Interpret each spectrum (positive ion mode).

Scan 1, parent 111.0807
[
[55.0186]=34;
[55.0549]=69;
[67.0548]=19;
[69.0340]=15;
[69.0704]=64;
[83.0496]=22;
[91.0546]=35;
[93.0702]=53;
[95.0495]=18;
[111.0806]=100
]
Composition C7H11O+; not identified further. (p = 1.00). It comes off at 3 s.
Assigned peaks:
- m/z 111.0806 precursor
- m/z 95.0495 C6H7O+
- m/z 93.0702 C7H9+
- m/z 83.0496 C5H7O+
- m/z 69.0704 C5H9+
- m/z 69.0340 C4H5O+
- m/z 67.0548 C5H7+
- m/z 55.0549 C4H7+
- m/z 55.0186 C3H3O+

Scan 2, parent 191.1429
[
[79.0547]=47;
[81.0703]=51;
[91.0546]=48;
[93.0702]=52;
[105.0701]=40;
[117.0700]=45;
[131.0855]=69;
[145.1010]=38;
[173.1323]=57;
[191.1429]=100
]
Composition C13H19O+; not identified further. (p = 1.00). It comes off at 6 s.
Assigned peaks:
- m/z 191.1429 precursor
- m/z 173.1323 C13H17+
- m/z 145.1010 C11H13+
- m/z 131.0855 C10H11+
- m/z 117.0700 C9H9+
- m/z 105.0701 C8H9+
- m/z 93.0702 C7H9+
- m/z 91.0546 C7H7+
- m/z 81.0703 C6H9+
- m/z 79.0547 C6H7+

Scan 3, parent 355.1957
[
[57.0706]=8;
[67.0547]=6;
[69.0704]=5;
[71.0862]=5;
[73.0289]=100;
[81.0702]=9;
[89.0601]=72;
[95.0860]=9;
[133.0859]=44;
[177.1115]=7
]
Likely formula C15H30O9 ([M+H]+, ion C15H31O9+). Likely class: Carboxylic acids and derivatives. (p = 0.95). It comes off at 9 s.
Candidates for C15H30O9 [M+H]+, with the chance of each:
- O=COCCOCCOCCOCCOCCOCCOCCO (in silico), p=22%
- not listed, p=78%
Assigned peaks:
- m/z 95.0860 C7H11+
- m/z 89.0601 C4H9O2+
- m/z 81.0702 C6H9+
- m/z 73.0289 C3H5O2+
- m/z 71.0862 C5H11+
- m/z 69.0704 C5H9+
- m/z 67.0547 C5H7+
- m/z 57.0706 C4H9+

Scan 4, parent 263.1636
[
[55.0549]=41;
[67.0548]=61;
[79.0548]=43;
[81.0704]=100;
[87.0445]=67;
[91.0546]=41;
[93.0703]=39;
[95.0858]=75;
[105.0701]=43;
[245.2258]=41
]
Composition C16H23O3+; not identified further. (p = 1.00). It comes off at 12 s.
Candidates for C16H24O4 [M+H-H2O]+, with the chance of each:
- CC1CCCC=CC2CC(O)CC2C(O)C=CC(=O)O1, p=11%
- not listed, p=89%
Assigned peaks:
- m/z 105.0701 C8H9+
- m/z 95.0858 C7H11+
- m/z 93.0703 C7H9+
- m/z 91.0546 C7H7+
- m/z 87.0445 C4H7O2+
- m/z 81.0704 C6H9+
- m/z 79.0548 C6H7+
- m/z 67.0548 C5H7+
- m/z 55.0549 C4H7+

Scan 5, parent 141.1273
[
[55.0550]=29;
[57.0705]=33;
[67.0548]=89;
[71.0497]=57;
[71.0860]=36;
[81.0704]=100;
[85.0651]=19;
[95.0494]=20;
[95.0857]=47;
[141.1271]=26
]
Likely formula C9H16O ([M+H]+, ion C9H17O+). (p = 0.92). It comes off at 12 s.
Candidates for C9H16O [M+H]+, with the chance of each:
- 1-Nonen-4-one, C=CCC(=O)CCCCC, p=19%
- 5-methyloct-2-en-4-one, CC=CC(=O)C(C)CCC, p=4%
- not listed, p=77%
Assigned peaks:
- m/z 141.1271 precursor
- m/z 95.0857 C7H11+
- m/z 85.0651 C5H9O+
- m/z 81.0704 C6H9+
- m/z 71.0860 C5H11+
- m/z 71.0497 C4H7O+
- m/z 67.0548 C5H7+
- m/z 57.0705 C4H9+
- m/z 55.0550 C4H7+

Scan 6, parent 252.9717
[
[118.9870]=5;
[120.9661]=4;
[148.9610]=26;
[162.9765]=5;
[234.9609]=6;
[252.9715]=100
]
Likely formula C4H7O9P ([M+Na]+, ion C4H7NaO9P+). (p = 0.92). It comes off at 17 s.
Assigned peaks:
- m/z 252.9715 precursor
- m/z 234.9609 C4H5NaO8P+
- m/z 162.9765 C2H5NaO5P+
- m/z 148.9610 CH3NaO5P+
- m/z 118.9870 CH5NaO3P+

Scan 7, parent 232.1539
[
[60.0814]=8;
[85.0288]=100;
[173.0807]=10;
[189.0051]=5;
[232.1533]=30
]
Lipid CAR 4:0 (C11H22NO4, [M]+), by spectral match. Branching and the place of the chain on the backbone are not determined. Belongs to acylcarnitine. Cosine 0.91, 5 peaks. It comes off at 27 s.
Assigned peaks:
- m/z 232.1533 precursor
- m/z 173.0807 C8H13O4+
- m/z 85.0288 C4H5O2+
- m/z 60.0814 C3H10N+

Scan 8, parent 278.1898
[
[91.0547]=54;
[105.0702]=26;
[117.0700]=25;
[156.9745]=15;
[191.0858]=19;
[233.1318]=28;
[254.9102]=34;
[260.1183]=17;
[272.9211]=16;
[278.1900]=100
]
Composition C20H24N+; not identified further. Likely class: Dibenzocycloheptenes. (p = 1.00). It comes off at 42 s.
Assigned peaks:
- m/z 278.1900 precursor
- m/z 233.1318 C18H17+
- m/z 191.0858 C15H11+
- m/z 117.0700 C9H9+
- m/z 105.0702 C8H9+
- m/z 91.0547 C7H7+

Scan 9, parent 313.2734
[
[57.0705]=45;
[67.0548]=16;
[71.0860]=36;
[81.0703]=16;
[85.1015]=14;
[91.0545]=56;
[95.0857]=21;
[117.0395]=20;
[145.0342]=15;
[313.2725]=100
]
Composition C19H37O3+; not identified further. (p = 0.99). It comes off at 49 s.
Assigned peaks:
- m/z 313.2725 precursor
- m/z 95.0857 C7H11+
- m/z 91.0545 C7H7+
- m/z 85.1015 C6H13+
- m/z 81.0703 C6H9+
- m/z 71.0860 C5H11+
- m/z 67.0548 C5H7+
- m/z 57.0705 C4H9+

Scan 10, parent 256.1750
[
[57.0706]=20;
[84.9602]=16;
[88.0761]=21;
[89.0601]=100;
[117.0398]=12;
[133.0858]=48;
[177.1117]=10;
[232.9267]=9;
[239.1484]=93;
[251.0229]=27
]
Composition C10H26NO6+; not identified further. (p = 0.99). It comes off at 63 s.
Assigned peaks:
- m/z 239.1484 C10H23O6+
- m/z 89.0601 C4H9O2+
- m/z 57.0706 C4H9+

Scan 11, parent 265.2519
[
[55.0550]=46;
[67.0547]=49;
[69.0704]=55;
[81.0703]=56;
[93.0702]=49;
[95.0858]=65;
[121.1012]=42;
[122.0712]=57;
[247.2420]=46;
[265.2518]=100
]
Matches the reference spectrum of FA 18:1: C18H34O2, ion [M+H-H2O]+. (fatty acid). It comes off at 68 s.
Assigned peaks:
- m/z 265.2518 precursor
- m/z 247.2420 C18H31+
- m/z 121.1012 C9H13+
- m/z 95.0858 C7H11+
- m/z 93.0702 C7H9+
- m/z 81.0703 C6H9+
- m/z 69.0704 C5H9+
- m/z 67.0547 C5H7+
- m/z 55.0550 C4H7+

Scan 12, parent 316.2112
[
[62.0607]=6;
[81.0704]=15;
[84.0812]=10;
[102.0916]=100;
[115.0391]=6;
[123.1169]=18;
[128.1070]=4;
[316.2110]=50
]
Likely formula C16H29NO5 ([M+H]+, ion C16H30NO5+). Likely class: Fatty Acyls. (p = 0.89). It comes off at 126 s.
Candidates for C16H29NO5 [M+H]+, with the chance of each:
- COC(=O)CCC(=O)OCCN1C(C)(C)CC(O)CC1(C)C, p=11%
- CC1(C)CC(OC(=O)CCCC(=O)O)CC(C)(C)N1CCO (in silico), p=3%
- COC(=O)CCC(=O)OC1CC(C)(C)N(CCO)C(C)(C)C1 (in silico), p=3%
- not listed, p=83%
Assigned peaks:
- m/z 316.2110 precursor
- m/z 128.1070 C7H14NO+
- m/z 123.1169 C9H15+
- m/z 115.0391 C5H7O3+
- m/z 102.0916 C5H12NO+
- m/z 84.0812 C5H10N+
- m/z 81.0704 C6H9+
- m/z 62.0607 C2H8NO+

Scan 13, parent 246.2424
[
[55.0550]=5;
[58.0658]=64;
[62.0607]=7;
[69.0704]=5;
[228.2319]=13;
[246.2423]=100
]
Likely formula C14H31NO2 ([M+H]+, ion C14H32NO2+). (p = 0.77). It comes off at 142 s.
Candidates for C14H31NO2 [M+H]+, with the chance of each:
- 2-hydroxy-N,N-dimethyldodecan-1-amine oxide, CCCCCCCCCCC(O)C[N+](C)(C)[O-], p=21%
- not listed, p=79%
Assigned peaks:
- m/z 246.2423 precursor
- m/z 228.2319 C14H30NO+
- m/z 69.0704 C5H9+
- m/z 62.0607 C2H8NO+
- m/z 58.0658 C3H8N+
- m/z 55.0550 C4H7+

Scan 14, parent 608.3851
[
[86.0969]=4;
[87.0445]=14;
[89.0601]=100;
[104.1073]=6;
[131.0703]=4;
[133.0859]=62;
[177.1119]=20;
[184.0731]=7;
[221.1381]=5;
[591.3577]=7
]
Composition C26H58NO14+; not identified further. Likely class: Organooxygen compounds. (p = 0.99). It comes off at 143 s.
Assigned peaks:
- m/z 591.3577 C26H55O14+
- m/z 221.1381 C10H21O5+
- m/z 131.0703 C6H11O3+
- m/z 89.0601 C4H9O2+
- m/z 87.0445 C4H7O2+

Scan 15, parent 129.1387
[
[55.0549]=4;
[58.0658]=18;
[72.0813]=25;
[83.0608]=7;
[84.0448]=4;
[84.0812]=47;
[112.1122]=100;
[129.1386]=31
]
Likely formula C7H16N2 ([M+H]+, ion C7H17N2+). (p = 0.92). It comes off at 144 s.
Candidates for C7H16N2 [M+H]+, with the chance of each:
- 3-pyrrolidin-1-ylpropan-1-amine, NCCCN1CCCC1, p=23%
- not listed, p=77%
Assigned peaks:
- m/z 129.1386 precursor
- m/z 112.1122 C7H14N+
- m/z 84.0812 C5H10N+
- m/z 72.0813 C4H10N+
- m/z 58.0658 C3H8N+
- m/z 55.0549 C4H7+

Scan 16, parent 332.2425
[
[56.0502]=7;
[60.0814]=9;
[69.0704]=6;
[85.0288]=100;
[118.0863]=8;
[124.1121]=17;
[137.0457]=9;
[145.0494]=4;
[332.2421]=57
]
[M+H]+ of CAR 10:0;O, C17H33NO5 (rule-based lipid annotation). It comes off at 145 s.
Assigned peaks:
- m/z 332.2421 precursor
- m/z 145.0494 C6H9O4+
- m/z 124.1121 C8H14N+
- m/z 118.0863 C5H12NO2+
- m/z 85.0288 C4H5O2+
- m/z 69.0704 C5H9+
- m/z 60.0814 C3H10N+
- m/z 56.0502 C3H6N+

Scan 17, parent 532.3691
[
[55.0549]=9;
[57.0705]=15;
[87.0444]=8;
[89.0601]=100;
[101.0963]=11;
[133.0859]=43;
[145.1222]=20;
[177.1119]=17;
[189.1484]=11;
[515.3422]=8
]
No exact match. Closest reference: dodecaethylene glycol, OCCOCCOCCOCCOCCOCCOCCOCCOCCOCCOCCOCCO ([M+NH4]+ 564.3590), shifted by -31.9898 (-O2). That gives C24H50O11 ([M+NH4]+). The formula is firmer than the structure. It comes off at 146 s.
Assigned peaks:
- m/z 515.3422 C24H51O11+
- m/z 189.1484 C10H21O3+
- m/z 145.1222 C8H17O2+
- m/z 101.0963 C6H13O+
- m/z 89.0601 C4H9O2+
- m/z 87.0444 C4H7O2+
- m/z 57.0705 C4H9+
- m/z 55.0549 C4H7+

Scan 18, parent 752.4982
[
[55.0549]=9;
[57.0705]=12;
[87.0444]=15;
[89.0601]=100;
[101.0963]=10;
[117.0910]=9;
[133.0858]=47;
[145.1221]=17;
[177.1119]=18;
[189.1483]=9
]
Likely formula C34H70O16 ([M+NH4]+, ion C34H74NO16+). Likely class: Organooxygen compounds. (p = 0.94). It comes off at 148 s.
Candidates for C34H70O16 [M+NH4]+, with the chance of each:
- CCCCOCCOCCOCCOCCOCCOCCOCCOCCOCCOCCOCCOCCOCCOCCOCCO, p=48%
- CC(C)COCCOCCOCCOCCOCCOCCOCCOCCOCCOCCOCCOCCOCCOCCOCCO, p=5%
- not listed, p=47%
Assigned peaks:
- m/z 189.1483 C10H21O3+
- m/z 145.1221 C8H17O2+
- m/z 117.0910 C6H13O2+
- m/z 101.0963 C6H13O+
- m/z 89.0601 C4H9O2+
- m/z 87.0444 C4H7O2+
- m/z 57.0705 C4H9+
- m/z 55.0549 C4H7+

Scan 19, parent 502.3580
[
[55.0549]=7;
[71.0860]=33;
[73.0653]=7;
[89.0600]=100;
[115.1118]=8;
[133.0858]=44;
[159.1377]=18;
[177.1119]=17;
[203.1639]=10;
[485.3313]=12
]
Likely formula C23H48O10 ([M+NH4]+, ion C23H52NO10+). Likely class: Organooxygen compounds. (p = 0.99). It comes off at 150 s.
Candidates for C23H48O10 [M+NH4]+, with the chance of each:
- CCCCCOCCOCCOCCOCCOCCOCCOCCOCCOCCO, p=34%
- CC(C)CCOCCOCCOCCOCCOCCOCCOCCOCCOCCO, p=15%
- CCC(C)COCCOCCOCCOCCOCCOCCOCCOCCOCCO, p=11%
- not listed, p=40%
Assigned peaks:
- m/z 485.3313 C23H49O10+
- m/z 203.1639 C11H23O3+
- m/z 159.1377 C9H19O2+
- m/z 115.1118 C7H15O+
- m/z 89.0600 C4H9O2+
- m/z 73.0653 C4H9O+
- m/z 71.0860 C5H11+
- m/z 55.0549 C4H7+

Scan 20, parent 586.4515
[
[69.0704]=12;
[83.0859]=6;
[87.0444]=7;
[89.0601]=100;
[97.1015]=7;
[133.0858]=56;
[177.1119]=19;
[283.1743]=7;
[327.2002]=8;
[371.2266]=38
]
Likely formula C29H60O10 ([M+NH4]+, ion C29H64NO10+). (p = 0.82). It comes off at 165 s.
Assigned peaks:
- m/z 371.2266 C16H35O9+
- m/z 283.1743 C12H27O7+
- m/z 97.1015 C7H13+
- m/z 89.0601 C4H9O2+
- m/z 87.0444 C4H7O2+
- m/z 83.0859 C6H11+
- m/z 69.0704 C5H9+

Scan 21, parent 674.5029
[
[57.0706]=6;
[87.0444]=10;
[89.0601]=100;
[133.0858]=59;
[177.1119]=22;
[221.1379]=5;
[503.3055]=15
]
Likely formula C33H68O12 ([M+NH4]+, ion C33H72NO12+). Likely class: Organooxygen compounds. (p = 0.95). It comes off at 173 s.
Candidates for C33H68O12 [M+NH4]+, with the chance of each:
- CCCCCCCCCCCOCCOCCOCCOCCOCCOCCOCCOCCOCCOCCOCCO, p=26%
- CCCCCCCCCC(C)OCCOCCOCCOCCOCCOCCOCCOCCOCCOCCOCCO (in silico), p=4%
- not listed, p=70%
Assigned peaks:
- m/z 503.3055 C22H47O12+
- m/z 221.1379 C10H21O5+
- m/z 89.0601 C4H9O2+
- m/z 87.0444 C4H7O2+
- m/z 57.0706 C4H9+

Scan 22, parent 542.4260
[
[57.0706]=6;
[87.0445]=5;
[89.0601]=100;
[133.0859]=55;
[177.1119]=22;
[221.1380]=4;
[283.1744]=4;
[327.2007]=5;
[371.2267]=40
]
Likely formula C27H56O9 ([M+NH4]+, ion C27H60NO9+). Likely class: Organooxygen compounds. (p = 0.99). It comes off at 173 s.
Candidates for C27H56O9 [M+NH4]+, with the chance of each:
- CCCCCCCCCCCOCCOCCOCCOCCOCCOCCOCCOCCO, p=18%
- CCCCCCCCCC(C)OCCOCCOCCOCCOCCOCCOCCOCCO (in silico), p=10%
- CCCCCCCCC(CC)OCCOCCOCCOCCOCCOCCOCCOCCO (in silico), p=4%
- not listed, p=68%
Assigned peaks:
- m/z 371.2267 C16H35O9+
- m/z 327.2007 C14H31O8+
- m/z 283.1744 C12H27O7+
- m/z 221.1380 C10H21O5+
- m/z 89.0601 C4H9O2+
- m/z 87.0445 C4H7O2+
- m/z 57.0706 C4H9+

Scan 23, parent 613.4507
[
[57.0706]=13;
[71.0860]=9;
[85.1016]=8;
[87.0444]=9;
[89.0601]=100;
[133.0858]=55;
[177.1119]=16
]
Composition C31H65O11+; not identified further. (p = 0.95). It comes off at 174 s.
Assigned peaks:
- m/z 89.0601 C4H9O2+
- m/z 87.0444 C4H7O2+
- m/z 85.1016 C6H13+
- m/z 71.0860 C5H11+
- m/z 57.0706 C4H9+

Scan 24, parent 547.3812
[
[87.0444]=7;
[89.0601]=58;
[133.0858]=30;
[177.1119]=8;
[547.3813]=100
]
Likely formula C27H56O9 ([M+Na]+, ion C27H56NaO9+). This ion alone may not settle the call. (p = 0.91). It comes off at 174 s.
Assigned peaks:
- m/z 547.3813 precursor
- m/z 89.0601 C4H9O2+
- m/z 87.0444 C4H7O2+

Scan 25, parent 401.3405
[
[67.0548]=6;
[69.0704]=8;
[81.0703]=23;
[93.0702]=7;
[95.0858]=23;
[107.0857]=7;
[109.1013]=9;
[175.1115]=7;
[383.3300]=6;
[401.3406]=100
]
Likely formula C27H44O2 ([M+H]+, ion C27H45O2+). (p = 0.93). It comes off at 196 s.
Candidates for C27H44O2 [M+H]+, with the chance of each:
- 7-Oxocholesterol, CC(C)CCCC(C)C1CCC2C3C(=O)C=C4CC(O)CCC4(C)C3CCC12C, p=30%
- 7-Dehydrocholesterol 5,6-oxide, CC(C)CCCC(C)C1CCC2C3=CC4OC45CC(O)CCC5(C)C3CCC21C, p=8%
- C=C1CC(O)C(O)CC1=CC=C1CCCC2(C)C1CCC2C(C)CCCC(C)C, p=6%
- alfacalcidol, C=C1C(=CC=C2CCCC3(C)C2CCC3C(C)CCCC(C)C)CC(O)CC1O, p=6%
- CC(C)CCCC(C)C1CCC2C3CC(=O)C4C(=O)CCCC4(C)C3CCC12C, p=4%
- not listed, p=46%
Assigned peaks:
- m/z 401.3406 precursor
- m/z 383.3300 C27H43O+
- m/z 175.1115 C12H15O+
- m/z 109.1013 C8H13+
- m/z 107.0857 C8H11+
- m/z 95.0858 C7H11+
- m/z 93.0702 C7H9+
- m/z 81.0703 C6H9+
- m/z 69.0704 C5H9+
- m/z 67.0548 C5H7+

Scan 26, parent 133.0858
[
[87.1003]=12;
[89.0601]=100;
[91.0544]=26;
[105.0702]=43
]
Composition C6H13O3+; not identified further. May be an in-source fragment. (p = 0.99). It comes off at 200 s.
Assigned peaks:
- m/z 89.0601 C4H9O2+

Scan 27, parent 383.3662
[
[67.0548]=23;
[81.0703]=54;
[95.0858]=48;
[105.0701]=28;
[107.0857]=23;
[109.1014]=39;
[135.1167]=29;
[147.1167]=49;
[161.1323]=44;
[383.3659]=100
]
Composition C28H47+; not identified further. (p = 1.00). It comes off at 236 s.
Candidates, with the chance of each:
- Campesterol, CC(C)C(C)CCC(C)C1CCC2C3CC=C4CC(O)CCC4(C)C3CCC12C as [M+H-H2O]+, p=26%
- 6alpha-hydroxycampestanol, CC(C)C(C)CCC(C)C1CCC2C3CC(O)C4CC(O)CCC4(C)C3CCC12C as [M+H-2H2O]+, p=4%
- not listed, p=70%
Assigned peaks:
- m/z 383.3659 precursor
- m/z 161.1323 C12H17+
- m/z 147.1167 C11H15+
- m/z 135.1167 C10H15+
- m/z 109.1014 C8H13+
- m/z 107.0857 C8H11+
- m/z 105.0701 C8H9+
- m/z 95.0858 C7H11+
- m/z 81.0703 C6H9+
- m/z 67.0548 C5H7+

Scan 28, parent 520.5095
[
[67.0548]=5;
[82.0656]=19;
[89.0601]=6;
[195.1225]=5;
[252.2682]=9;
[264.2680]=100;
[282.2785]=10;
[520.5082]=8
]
Fragments are those of a ceramide. Mass fits Cer 18:1;O2/16:0, C34H67NO3, as [M+H-H2O]+. It comes off at 242 s.
Assigned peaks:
- m/z 520.5082 precursor
- m/z 282.2785 C18H36NO+
- m/z 264.2680 C18H34N+
- m/z 252.2682 C17H34N+
- m/z 82.0656 C5H8N+
- m/z 67.0548 C5H7+

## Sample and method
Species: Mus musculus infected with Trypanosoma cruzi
Mass spectrometer: q-exactive plus
Sample metadata: treatment: Trypanosoma cruzi infection; health: chronic Chagas disease; material: left ventricle, outer wall
Dataset: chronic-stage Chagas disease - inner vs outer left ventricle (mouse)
